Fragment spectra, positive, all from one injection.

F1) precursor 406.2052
85.0672 19
131.0877 52
149.0954 63 C10H13O+
163.1117 29 C11H15O+
167.1018 24
191.1064 52 C12H15O2+
209.1203 74 C15H15N+•
227.1294 100 C12H19O4+
388.1383 18
406.2006 18
Call: Composition C18H32NO9+; not identified further. Likely class: Fatty Acyls. RT 6.4 min.

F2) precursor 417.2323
69.0714 14
86.0971 93 C5H12N+
143.1184 59 C7H15N2O+
171.1118 61 C8H15N2O2+
173.1254 20
247.1284 65 C10H19N2O5+
256.2004 14 C13H26N3O2+
284.1976 35 C14H26N3O3+
304.1498 26 C12H22N3O6+
417.2339 100 C18H33N4O7+ precursor
Call: Ion C18H33N4O7+, likely [M+H]+ of C18H32N4O7; structure open. RT 6.4 min.

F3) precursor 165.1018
65.0401 10
80.0519 18
121.0767 33 C7H9N2+ (C2H4O lost)
122.0841 29 C7H10N2+•
132.0685 12 C8H8N2+•
135.0920 100 C8H11N2+ (CH2O lost)
136.1006 40 C8H12N2+•
137.1053 25
147.0907 32 C9H11N2+ (H2O lost)
165.1012 33 C9H13N2O+ precursor
Call: Ion C9H13N2O+, likely [M+H]+ of C9H12N2O; structure open. Likely class: Diazines. RT 6.4 min.

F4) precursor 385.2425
70.0684 71
72.0829 49
86.0969 24 C5H12N+
158.0935 14 C6H12N3O2+
171.1134 40 C8H15N2O2+
183.1490 100 C10H19N2O+
194.0733 16 C14H10O+•
211.1442 60 C11H19N2O2+
215.1471 16
253.1922 18 C14H25N2O2+
Call: Ion C18H33N4O5+, likely [M+H]+ of C18H32N4O5; structure open. RT 6.5 min.

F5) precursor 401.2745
72.0820 89
86.0973 82 C5H12N+
116.0667 23
171.1485 100 C9H19N2O+
173.0809 20 C8H13O4+
199.1441 68 C10H19N2O2+
203.1359 79
244.0869 20
245.1023 32 C9H15N3O5+•
268.1758 23
Call: Ion C19H37N4O5+, likely [M+H]+ of C19H36N4O5; structure open. RT 6.5 min.
Structure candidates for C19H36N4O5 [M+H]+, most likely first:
- CCC(C)C(NC(=O)C(NC(=O)C(N)C(C)C)C(C)C)C(=O)NC(C)C(=O)O (0.13)
- CCC(C)C(NC(=O)C(C)NC(=O)C(NC(=O)C(N)C(C)C)C(C)C)C(=O)O (in silico) (0.06)
- CC(C)CC(NC(=O)C(C)NC(=O)C(NC(=O)C(N)C(C)C)C(C)C)C(=O)O (in silico) (0.05)
- other (0.76)

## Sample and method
Source given for the study: vinegar
MS platform: Agilent 5977B,  TripleTOF5600
This injection: material: commercial vinegar
Study: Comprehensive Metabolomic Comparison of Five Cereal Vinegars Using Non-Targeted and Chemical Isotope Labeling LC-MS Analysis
Tags: GC-MS, LC-MS
